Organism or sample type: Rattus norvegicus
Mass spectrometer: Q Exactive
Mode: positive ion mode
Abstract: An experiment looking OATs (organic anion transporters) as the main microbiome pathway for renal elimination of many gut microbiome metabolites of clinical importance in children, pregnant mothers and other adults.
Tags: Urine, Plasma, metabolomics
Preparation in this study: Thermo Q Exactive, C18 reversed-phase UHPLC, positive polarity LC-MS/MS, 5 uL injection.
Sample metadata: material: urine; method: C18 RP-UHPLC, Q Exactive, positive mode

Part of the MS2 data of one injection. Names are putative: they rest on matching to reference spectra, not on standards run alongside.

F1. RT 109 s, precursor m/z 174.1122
strong (>30%): 128.107 [C7H14NO+ (CH2O2 lost)] 86.096 [C5H12N+ (C3H4O3 lost)]
medium (5-30%): 132.102 [C6H14NO2+ (C2H2O lost)] 129.110 114.091 87.100
weak (<5%): 114.066
-> C8H15NO3, seen as [M+H]+. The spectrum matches N-acetyl-l-leucine, CC(=O)NC(CC(C)C)C(=O)O (MSI level 2). The spectrum does not separate it from N-Acetyl-D-allo-isoleucine (CCC(C)C(NC(C)=O)C(=O)O).

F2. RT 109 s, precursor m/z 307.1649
strong (>30%): 307.164 [C16H23N2O4+ precursor] 290.137 [C16H20NO4+ (NH3 lost)] 204.102 [C12H14NO2+ (C4H9NO2 lost)] 186.052 147.044 [C9H7O2+ (C7H16N2O2 lost)] 143.118 [C7H15N2O+ (C9H8O3 lost)] 120.044 [C7H6NO+ (C9H17NO3 lost)] 109.101 [C8H13+ (C8H10N2O4 lost)] 67.055 [C5H7+]
medium (5-30%): 291.142 164.038 130.050 [C5H8NO3+ (C11H15NO lost)] 126.091 [C7H12NO+ (C9H11NO3 lost)] 125.096 [C8H13O+ (C8H10N2O3 lost)] 122.027 99.080 [C6H11O+] 84.081 [C5H10N+] 61.040
-> Ion formula probably C16H23N2O4+. (p = 0.74)

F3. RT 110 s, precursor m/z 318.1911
strong (>30%): 318.190 [C15H28NO6+ precursor] 175.097 [C8H15O4+ (C7H13NO2 lost)] 157.086 [C8H13O3+ (C7H15NO3 lost)] 85.028 [C4H5O2+]
medium (5-30%): 259.117 [C12H19O6+ (C3H9N lost)] 241.108 [C12H17O5+ (C3H11NO lost)] 148.112 [C10H14N+ (C5H14O6 lost)] 126.022 111.080 [C7H11O+] 86.096 [C5H12N+] 84.081 [C5H10N+] 83.085 [C6H11+] 60.081 [C3H10N+]
weak (<5%): 277.190 275.212 130.086 [C6H12NO2+ (C9H16O4 lost)] 126.091 [C7H12NO+ (C8H16O5 lost)] 105.070 [C8H9+]
-> Lipid: CAR 8:1;O2 (C15H27NO6, [M+H]+).

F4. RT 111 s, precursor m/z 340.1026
strong (>30%): 164.070 [C9H10NO2+ (C6H8O6 lost)]
medium (5-30%): 340.102 [C15H18NO8+ precursor] 165.074 141.018 [C6H5O4+ (C9H13NO4 lost)] 113.023 [C5H5O3+] 85.028 [C4H5O2+]
weak (<5%): 131.034 73.029
-> Composition C15H18NO8+; not identified further. Class: Organooxygen compounds. (p = 1.00)

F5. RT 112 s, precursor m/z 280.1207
strong (>30%): 120.011 [C3H6NO2S+ (C8H16O3 lost)]
medium (5-30%): 280.119 [C11H22NO5S+ precursor] 262.111 [C11H20NO4S+ (H2O lost)] 244.099 [C11H18NO3S+ (2 H2O lost)] 216.105 [C10H18NO2S+ (CH2O2 + H2O lost)] 95.086 [C7H11+ (C4H11NO5S lost)] 74.006 [C2H4NS+] 61.040
weak (<5%): 264.099 263.093 245.082 239.089 193.134 175.123 123.081 [C8H11O+ (C3H11NO4S lost)] 107.086 105.034 84.081 [C5H10N+ (C6H12O5S lost)]
-> C11H22NO5S+; most likely C11H21NO5S as [M+H]+. No structure assigned. Class: Carboxylic acids and derivatives. (p = 0.95).
Candidates for C11H21NO5S [M+H]+, with the chance of each: CCCCCC(O)C(SCC(N)C(=O)O)C(=O)O (in silico): 15%; not listed: 85%

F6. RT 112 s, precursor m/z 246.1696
strong (>30%): 228.159 [C12H22NO3+ (H2O lost)] 210.149 [C12H20NO2+ (2 H2O lost)] 192.138 [C12H18NO+ (3 H2O lost)] 86.096 [C5H12N+ (C7H12O4 lost)]
medium (5-30%): 227.085 211.152 198.148 [C11H20NO2+ (CH4O2 lost)] 193.122 [C12H17O2+ (2 H2O + NH3 lost)] 180.138 [C11H18NO+ (CH6O3 lost)] 177.967 175.111 [C12H15O+ (H9NO3 lost)] 168.102 [C9H14NO2+ (C3H10O2 lost)] 163.003 159.044 133.101 [C10H13+ (C2H11NO4 lost)] 95.085 [C7H11+ (C5H13NO4 lost)] 60.045 [C2H6NO+ (C10H18O3 lost)] 56.050 [C3H6N+ (C9H18O4 lost)]
-> Composition C12H24NO4+; not identified further. (p = 1.00)

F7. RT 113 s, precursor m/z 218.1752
strong (>30%): 218.175 [C11H24NO3+ precursor] 200.164 [C11H22NO2+ (H2O lost)] 182.154 [C11H20NO+ (2 H2O lost)] 137.096 [C9H13O+ (C2H11NO2 lost)] 119.085 [C9H11+ (C2H13NO3 lost)]
medium (5-30%): 201.167 201.111 183.157 183.139 183.101 177.967 165.090 158.154 [C9H20NO+ (C2H4O2 lost)] 155.107 [C9H15O2+ (C2H9NO lost)] 147.117 [C11H15+ (H9NO3 lost)] 121.101 [C9H13+ (C2H11NO3 lost)] 86.060 [C4H8NO+ (C7H16O2 lost)] 81.070 [C6H9+ (C5H15NO3 lost)]
-> C11H24NO3+; most likely C11H23NO3 as [M+H]+. No structure assigned. (p = 0.84)

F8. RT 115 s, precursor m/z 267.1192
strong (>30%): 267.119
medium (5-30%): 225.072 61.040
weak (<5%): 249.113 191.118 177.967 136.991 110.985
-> Not annotated.

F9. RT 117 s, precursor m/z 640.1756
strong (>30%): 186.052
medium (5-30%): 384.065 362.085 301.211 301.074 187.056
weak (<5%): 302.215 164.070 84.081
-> No confident match or formula.

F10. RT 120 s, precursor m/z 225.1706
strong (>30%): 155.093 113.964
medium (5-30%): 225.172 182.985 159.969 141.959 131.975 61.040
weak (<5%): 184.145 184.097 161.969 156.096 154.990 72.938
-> No annotation.

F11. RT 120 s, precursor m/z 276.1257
strong (>30%): 259.099 [C12H19O4S+ (NH3 lost)] 199.096 [C10H15O4+ (C2H7NS lost)] 181.086 [C10H13O3+ (C2H9NOS lost)] 163.075 [C10H11O2+ (C2H11NO2S lost)] 135.080 [C9H11O+ (C3H11NO3S lost)]
medium (5-30%): 276.126 [C12H22NO4S+ precursor] 260.103 240.196 200.099 182.089 164.079 153.091 [C9H13O2+ (C3H9NO2S lost)] 136.083 121.065 [C8H9O+ (C4H13NO3S lost)] 117.070 [C9H9+ (C3H13NO4S lost)] 107.086 [C8H11+ (C4H11NO4S lost)] 93.070 [C7H9+ (C5H13NO4S lost)] 91.054 [C7H7+ (C5H15NO4S lost)]
-> C12H22NO4S+; most likely C12H18O4S as [M+NH4]+. No structure assigned. (p = 0.93)

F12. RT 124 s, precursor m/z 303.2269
strong (>30%): 303.227 [C15H31N2O4+ precursor]
medium (5-30%): 286.220 285.217 [C15H29N2O3+ (H2O lost)] 263.088 243.206 [C13H27N2O2+ (C2H4O2 lost)] 198.185 [C12H24NO+ (C3H7NO3 lost)] 180.174 [C12H22N+ (C3H9NO4 lost)] 159.092 [C10H11N2+ (C5H20O4 lost)] 155.118 [C8H15N2O+ (C7H16O3 lost)] 130.086 [C6H12NO2+ (C9H19NO2 lost)] 128.143 [C8H18N+ (C7H13NO4 lost)] 84.081 [C5H10N+]
weak (<5%): 285.123 201.123 [C9H17N2O3+ (C6H14O lost)] 182.190 [C12H24N+ (C3H7NO4 lost)] 181.178 129.102 [C6H13N2O+ (C9H18O3 lost)] 126.091 [C7H12NO+ (C8H19NO3 lost)]
-> C15H31N2O4+; most likely C15H30N2O4 as [M+H]+. No structure assigned. (p = 0.96).
Candidates for C15H30N2O4 [M+H]+, with the chance of each: CCCCCC(O)CNCCCCC(NC(C)=O)C(=O)O (in silico): 15%; not listed: 85%

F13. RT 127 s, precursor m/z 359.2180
strong (>30%): 359.218 [C17H31N2O6+ precursor] 245.112 [C10H17N2O5+ (C7H14O lost)] 155.118 [C8H15N2O+] 140.070 [C7H10NO2+] 128.070 [C6H10NO2+]
medium (5-30%): 289.049 246.116 215.139 [C10H19N2O3+ (C7H12O3 lost)] 203.102 [C8H15N2O4+ (C9H16O2 lost)] 201.123 [C9H17N2O3+ (C8H14O3 lost)] 142.086 [C7H12NO2+] 116.071 [C5H10NO2+] 113.107 [C6H13N2+] 98.096 [C6H12N+] 96.081 [C6H10N+] 86.096 [C5H12N+] 84.081 [C5H10N+] 70.065 [C4H8N+]
-> C17H31N2O6+; most likely C17H30N2O6 as [M+H]+. No structure assigned. Class: Carboxylic acids and derivatives. (p = 0.93)

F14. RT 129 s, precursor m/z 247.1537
strong (>30%): 229.143 [C12H21O4+ (H2O lost)] 211.133 [C12H19O3+ (2 H2O lost)] 193.123 [C12H17O2+ (3 H2O lost)] 175.111 [C12H15O+ (H8O4 lost)] 169.122 [C10H17O2+ (C2H6O3 lost)] 151.112 [C10H15O+ (C2H8O4 lost)] 147.117 [C11H15+ (CH8O5 lost)] 133.101 [C10H13+ (C2H10O5 lost)] 83.086 [C6H11+ (C6H12O5 lost)] 71.049 [C4H7O+ (C8H16O4 lost)]
medium (5-30%): 155.070 129.054 [C6H9O3+ (C6H14O2 lost)] 111.080 [C7H11O+ (C5H12O4 lost)] 105.070 [C8H9+ (C4H14O5 lost)] 91.054 [C7H7+ (C5H16O5 lost)] 85.065 [C5H9O+ (C7H14O4 lost)] 67.055 [C5H7+ (C7H16O5 lost)] 61.040
-> C12H23O5+; most likely C12H22O5 as [M+H]+. No structure assigned. (p = 0.93)

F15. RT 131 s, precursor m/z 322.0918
strong (>30%): 146.060 [C9H8NO+ (C6H8O6 lost)]
medium (5-30%): 193.079 147.063 125.096 109.101
weak (<5%): 99.080
-> C15H16NO7+; most likely C15H15NO7 as [M+H]+. No structure assigned. Class: Organooxygen compounds. (p = 0.94).
Candidates for C15H15NO7 [M+H]+, with the chance of each: 8-Hydroxyquinoline glucuronide, O=C(O)C1OC(Oc2cccc3cccnc23)C(O)C(O)C1O: 10%; not listed: 90%

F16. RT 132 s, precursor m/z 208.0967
strong (>30%): 166.086 [C9H12NO2+ (C2H2O lost)] 120.081 [C8H10N+ phenylalanine immonium]
medium (5-30%): 162.091 [C10H12NO+ (CH2O2 lost)] 143.997 125.986 121.084 84.960
weak (<5%): 167.090 167.013
-> C11H13NO3, seen as [M+H]+. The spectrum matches N-acetylphenylalanine, CC(=O)NC(Cc1ccccc1)C(=O)O (MSI level 2). Belongs to Carboxylic acids and derivatives.

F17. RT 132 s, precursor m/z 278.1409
strong (>30%): 261.115 [C12H21O4S+ (NH3 lost)] 201.112 [C10H17O4+ (C2H7NS lost)] 183.101 [C10H15O3+ (C2H9NOS lost)] 165.091 [C10H13O2+ (C2H11NO2S lost)] 137.096 [C9H13O+ (C3H11NO3S lost)] 119.085 [C9H11+ (C3H13NO4S lost)]
medium (5-30%): 278.141 [C12H24NO4S+ precursor] 262.118 236.124 215.073 [C10H15O3S+ (C2H9NO lost)] 204.044 155.106 [C9H15O2+ (C3H9NO2S lost)] 147.080 [C10H11O+ (C2H13NO3S lost)] 138.099 95.085 [C7H11+ (C5H13NO4S lost)] 86.096 61.040 61.011 [C2H5S+]
-> C12H24NO4S+; most likely C12H20O4S as [M+NH4]+. No structure assigned. (p = 0.94)

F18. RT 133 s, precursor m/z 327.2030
strong (>30%): 327.203 [C15H27N4O4+ precursor] 222.160 [C12H20N3O+ (C3H7NO3 lost)]
medium (5-30%): 309.192 [C15H25N4O3+ (H2O lost)] 287.145 285.191 223.164 170.129 [C8H16N3O+ (C7H11NO3 lost)] 116.070 [C5H10NO2+] 100.112 [C6H14N+] 70.065 [C4H8N+]
weak (<5%): 281.198 [C14H25N4O2+ (CH2O2 lost)] 240.171 [C12H22N3O2+ (C3H5NO2 lost)] 158.081 [C7H12NO3+ (C8H15N3O lost)] 152.070 [C8H10NO2+ (C7H17N3O2 lost)] 120.081 [C8H10N+] 86.096 [C5H12N+] 83.061 [C4H7N2+] 61.040
-> C15H27N4O4+; most likely C15H26N4O4 as [M+H]+. No structure assigned. (p = 0.91)

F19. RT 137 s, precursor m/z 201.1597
strong (>30%): 156.138 [C9H18NO+ (CH3NO lost)] 86.096 [C5H12N+ (C5H9NO2 lost)] 61.040
medium (5-30%): 184.133 [C10H18NO2+ (NH3 lost)] 158.041 157.142 149.036 128.951 111.117 [C8H15+ (C2H6N2O2 lost)] 83.060 [C4H7N2+ (C6H14O2 lost)] 69.070 [C5H9+ (C5H12N2O2 lost)] 57.070 [C4H9+ (C6H12N2O2 lost)]
weak (<5%): 201.160 [C10H21N2O2+ precursor] 137.120 137.096 85.065 72.081 71.086 [C5H11+ (C5H10N2O2 lost)]
-> C10H21N2O2+; most likely C10H20N2O2 as [M+H]+. No structure assigned. (p = 0.95)

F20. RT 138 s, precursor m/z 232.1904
strong (>30%): 232.191 [C12H26NO3+ precursor] 214.180 [C12H24NO2+ (H2O lost)] 196.169 [C12H22NO+ (2 H2O lost)]
medium (5-30%): 215.184 197.173 161.132 [C12H17+ (H9NO3 lost)] 135.117 [C10H15+ (C2H11NO3 lost)] 133.102 [C10H13+ (C2H13NO3 lost)] 97.101 [C7H13+ (C5H13NO3 lost)] 95.085 [C7H11+ (C5H15NO3 lost)] 61.040
weak (<5%): 214.201 214.145 167.977 107.086 [C8H11+ (C4H15NO3 lost)] 107.049 93.070 [C7H9+ (C5H17NO3 lost)] 81.070 [C6H9+ (C6H17NO3 lost)]
-> C12H26NO3+; most likely C12H25NO3 as [M+H]+. No structure assigned. (p = 0.80)

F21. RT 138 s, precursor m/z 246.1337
strong (>30%): 148.060 [C5H10NO4+ (C6H10O lost)] 130.050 [C5H8NO3+ (C6H12O2 lost)]
medium (5-30%): 229.090 218.993 193.123 186.018 177.967 163.075 [C10H11O2+ (CH9NO3 lost)] 163.002 144.992 135.080 [C9H11O+ (C2H9NO4 lost)] 124.087 102.055 [C4H8NO2+ (C7H12O3 lost)] 99.080 [C6H11O+ (C5H9NO4 lost)] 93.070 [C7H9+ (C4H11NO5 lost)] 84.960 84.044 [C4H6NO+ (C7H14O4 lost)] 71.086 [C5H11+ (C6H9NO5 lost)]
-> C11H20NO5+; most likely C11H19NO5 as [M+H]+. No structure assigned. Class: Carboxylic acids and derivatives. (p = 0.99).
Candidates for C11H19NO5 [M+H]+, with the chance of each: Glu-C6:0, CCCCCC(=O)NC(CCC(=O)O)C(=O)O: 15%; not listed: 85%

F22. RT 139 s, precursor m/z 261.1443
strong (>30%): 201.112 [C10H17O4+ (CH4N2O lost)] 155.106 [C9H15O2+ (C2H6N2O3 lost)] 99.080 [C6H11O+ (C5H10N2O4 lost)] 85.065 [C5H9O+ (C6H12N2O4 lost)] 69.070 [C5H9+ (C6H12N2O5 lost)] 61.040
medium (5-30%): 261.144 [C11H21N2O5+ precursor] 221.078 200.127 [C10H18NO3+ (CH3NO2 lost)] 197.061 187.079 183.101 [C10H15O3+ (CH6N2O2 lost)] 157.122 [C9H17O2+ (C2H4N2O3 lost)] 156.109 127.112 [C8H15O+ (C3H6N2O4 lost)] 111.117 [C8H15+ (C3H6N2O5 lost)] 109.101 [C8H13+ (C3H8N2O5 lost)] 95.085 [C7H11+ (C4H10N2O5 lost)]
-> C11H21N2O5+; most likely C11H20N2O5 as [M+H]+. No structure assigned. (p = 0.94)

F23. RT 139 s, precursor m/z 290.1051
strong (>30%): 164.037 [C5H10NO3S+ (C7H10O2 lost)] 122.027 [C3H8NO2S+ (C9H12O3 lost)]
medium (5-30%): 245.092 227.082 219.139 188.070 [C11H10NO2+ (CH10O3S lost)] 185.070 184.076 [C12H10NO+ (H10O4S lost)] 177.091 [C11H13O2+ (CH7NO3S lost)] 159.091 146.027 [C5H8NO2S+ (C7H12O3 lost)] 137.060 [C8H9O2+ (C4H11NO3S lost)] 130.065 [C9H8N+ (C3H12O5S lost)] 127.075 [C7H11O2+ (C5H9NO3S lost)] 118.032 [C4H8NOS+ (C8H12O4 lost)] 109.065 [C7H9O+ (C5H11NO4S lost)] 85.065 [C5H9O+] 81.070 [C6H9+]
-> C12H20NO5S+; most likely C12H19NO5S as [M+H]+. No structure assigned. Class: Carboxylic acids and derivatives. (p = 0.96)

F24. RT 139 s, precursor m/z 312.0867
strong (>30%): 312.087 [C12H19NNaO5S+ precursor] 120.081 [C8H10N+ (C4H9NaO5S lost)]
medium (5-30%): 295.150 269.089 166.086 [C9H12NO2+ (C3H7NaO3S lost)] 152.031 [C5H7NNaO3+ (C7H12O2S lost)] 151.983 74.024 [C2H4NO2+]
weak (<5%): 271.095 188.105 164.037 149.057 [C7H10NaO2+ (C5H9NO3S lost)] 120.012
-> C12H19NNaO5S+; most likely C12H19NO5S as [M+Na]+. No structure assigned. Another ion of the same compound would help confirm this. (p = 0.91)

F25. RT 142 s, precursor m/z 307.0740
strong (>30%): 219.058 [C11H11N2OS+ (C3H4O3 lost)] 178.032 [C9H8NOS+ (C5H7NO3 lost)]
medium (5-30%): 265.064 [C12H13N2O3S+ (C2H2O lost)] 261.069 [C13H13N2O2S+ (CH2O2 lost)] 248.037 [C12H10NO3S+ (C2H5NO lost)] 220.062 202.122 179.036 130.050 [C5H8NO3+ (C9H7NOS lost)] 112.039 [C5H6NO2+ (C9H9NO2S lost)] 88.039 [C3H6NO2+] 84.081 [C5H10N+]
weak (<5%): 307.074 [C14H15N2O4S+ precursor] 136.062
-> C14H15N2O4S+; most likely C14H14N2O4S as [M+H]+. No structure assigned. Class: Carboxylic acids and derivatives. (p = 0.92)

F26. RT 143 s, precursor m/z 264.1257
strong (>30%): 164.038 [C5H10NO3S+ (C6H12O lost)] 159.084 [C8H15OS+ (C3H7NO3 lost)] 130.050 [C5H8NO3+ (C6H14OS lost)] 122.027 [C3H8NO2S+ (C8H14O2 lost)] 83.086 [C6H11+ (C5H11NO4S lost)] 55.055 [C4H7+]
medium (5-30%): 247.099 [C11H19O4S+ (NH3 lost)] 223.095 222.115 [C9H20NO3S+ (C2H2O lost)] 205.089 [C9H17O3S+ (C2H5NO lost)] 151.075 [C9H11O2+ (C2H11NO2S lost)] 146.027 [C5H8NO2S+ (C6H14O2 lost)] 126.022 [C2H8NO3S+ (C9H14O lost)] 125.096 [C8H13O+ (C3H9NO3S lost)] 120.080 [C8H10N+ (C3H12O4S lost)] 88.039 [C3H6NO2+ (C8H16O2S lost)] 84.044 [C4H6NO+ (C7H16O3S lost)] 76.022 [C2H6NS+ (C9H16O4 lost)]
-> C11H22NO4S+; most likely C11H21NO4S as [M+H]+. No structure assigned. Class: Carboxylic acids and derivatives. (p = 0.97)

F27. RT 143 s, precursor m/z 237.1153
strong (>30%): 155.107 [C9H15O2+ (CH6O2S lost)] 109.101 [C8H13+ (C2H8O4S lost)] 95.085 [C7H11+ (C3H10O4S lost)]
medium (5-30%): 156.110 137.096 [C9H13O+ (CH8O3S lost)] 119.085 [C9H11+ (CH10O4S lost)] 110.105 93.070 [C7H9+ (C3H12O4S lost)] 69.070 [C5H9+ (C5H12O4S lost)] 67.054 [C5H7+ (C5H14O4S lost)] 61.040
weak (<5%): 219.104 [C10H19O3S+ (H2O lost)] 195.087 138.099 96.089 69.034
-> Composition C10H21O4S+; not identified further. Class: Hydroxy acids and derivatives. (p = 0.93)

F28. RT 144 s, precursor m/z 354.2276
strong (>30%): 354.227 [C19H32NO5+ precursor] 133.101 [C10H13+] 85.028 [C4H5O2+]
medium (5-30%): 179.105 91.054 [C7H7+] 67.054 [C5H7+] 60.081 [C3H10N+]
weak (<5%): 346.698 209.079 175.112 [C12H15O+ (C7H17NO4 lost)] 147.117 [C11H15+] 134.105 131.085 [C10H11+] 105.922 105.070 [C8H9+] 91.927 83.061 61.040
-> CAR 12:3;O, C19H31NO5, [M+H]+; acylcarnitine by its class-specific fragments.

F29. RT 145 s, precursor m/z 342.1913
strong (>30%): 342.191 [C17H28NO6+ precursor] 237.112 [C13H17O4+ (C4H11NO2 lost)] 163.075 [C10H11O2+ (C7H17NO4 lost)] 135.080 [C9H11O+] 85.028 [C4H5O2+]
medium (5-30%): 284.121 283.117 [C14H19O6+ (C3H9N lost)] 265.108 [C14H17O5+ (C3H11NO lost)] 238.116 178.050 [C9H8NO3+ (C8H20O3 lost)] 164.079 153.091 [C9H13O2+ (C8H15NO4 lost)] 136.083 107.085 [C8H11+] 61.040 60.081 [C3H10N+]
weak (<5%): 125.096 109.101
-> Lipid: CAR 10:3;O2 (C17H27NO6, [M+H]+). The places of the oxygens and of any double bond are not determined.
